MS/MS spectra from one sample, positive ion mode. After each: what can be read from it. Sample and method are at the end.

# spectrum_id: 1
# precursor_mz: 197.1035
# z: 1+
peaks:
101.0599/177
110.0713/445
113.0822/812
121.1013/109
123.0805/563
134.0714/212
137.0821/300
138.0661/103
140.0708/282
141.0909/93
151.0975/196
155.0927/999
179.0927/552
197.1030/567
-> C8H13N4O2+; most likely C8H12N4O2 as [M+H]+. No structure assigned. tR 1.2 min.
Fragment ions: m/z 197.1030 C8H13N4O2+ precursor | m/z 179.0927 C8H11N4O+ (loss of H2O) | m/z 155.0927 C6H11N4O+ (loss of C2H2O) | m/z 151.0975 C7H11N4+ (loss of CH2O2) | m/z 140.0708 C7H10NO2+ (loss of CH3N3) | m/z 138.0661 C6H8N3O+ (loss of C2H5NO) | m/z 137.0821 C6H9N4+ (loss of C2H4O2) | m/z 134.0714 C7H8N3+ (loss of CH5NO2) | m/z 113.0822 C4H9N4+ (loss of C4H4O2) | m/z 110.0713 C5H8N3+ (loss of C3H5NO2) | m/z 101.0599 C5H9O2+ (loss of C3H4N4)

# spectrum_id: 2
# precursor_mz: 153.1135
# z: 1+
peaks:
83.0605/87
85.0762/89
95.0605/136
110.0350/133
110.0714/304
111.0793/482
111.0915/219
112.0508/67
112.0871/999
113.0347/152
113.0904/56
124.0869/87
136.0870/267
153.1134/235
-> Composition C7H13N4+; not identified further. tR 1.3 min.
Fragment ions: m/z 153.1134 C7H13N4+ precursor | m/z 136.0870 C7H10N3+ (loss of NH3) | m/z 124.0869 C6H10N3+ (loss of CH3N) | m/z 112.0871 C5H10N3+ (loss of C2H3N) | m/z 111.0915 C6H11N2+ (loss of CH2N2) | m/z 110.0714 C5H8N3+ (loss of C2H5N) | m/z 95.0605 C5H7N2+ (loss of C2H6N2) | m/z 85.0762 C4H9N2+ (loss of C3H4N2) | m/z 83.0605 C4H7N2+ (loss of C3H6N2)

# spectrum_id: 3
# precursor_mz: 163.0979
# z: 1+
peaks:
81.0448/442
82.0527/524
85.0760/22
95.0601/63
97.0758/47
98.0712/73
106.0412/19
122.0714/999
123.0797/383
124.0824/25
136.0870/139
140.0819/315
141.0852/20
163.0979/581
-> Composition C8H11N4+; not identified further. tR 1.4 min.
Fragment ions: m/z 163.0979 C8H11N4+ precursor | m/z 136.0870 C7H10N3+ (loss of HCN) | m/z 123.0797 C6H9N3+• | m/z 122.0714 C6H8N3+ (loss of C2H3N) | m/z 98.0712 C4H8N3+ (loss of C4H3N) | m/z 97.0758 C5H9N2+ (loss of C3H2N2) | m/z 95.0601 C5H7N2+ (loss of C3H4N2) | m/z 81.0448 C4H5N2+ (loss of C4H6N2)

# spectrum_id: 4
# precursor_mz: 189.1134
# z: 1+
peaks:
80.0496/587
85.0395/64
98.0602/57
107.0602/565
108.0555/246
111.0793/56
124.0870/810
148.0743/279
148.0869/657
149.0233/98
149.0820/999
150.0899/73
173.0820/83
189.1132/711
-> Tentative composition C10H13N4+. May be an in-source fragment. tR 1.8 min.
Fragment ions: m/z 189.1132 C10H13N4+ precursor | m/z 173.0820 C9H9N4+ (loss of CH4) | m/z 149.0820 C7H9N4+ (loss of C3H4) | m/z 148.0869 C8H10N3+ (loss of C2H3N) | m/z 148.0743 C7H8N4+• | m/z 124.0870 C6H10N3+ (loss of C4H3N) | m/z 108.0555 C5H6N3+ (loss of C5H7N) | m/z 107.0602 C6H7N2+ (loss of C4H6N2) | m/z 80.0496 C5H6N+

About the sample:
Organism: Homo sapiens
Mass spectrometer: Q Exactive
Run details: method: HILIC positive DDA Q Exactive; clinical group: cystic fibrosis; material: sputum; extract: methanol, then water/methanol 4:1; treatment: tobramycin
Title: HILIC LC-MS/MS of sputum from CF patients treated with tobramycin
Repository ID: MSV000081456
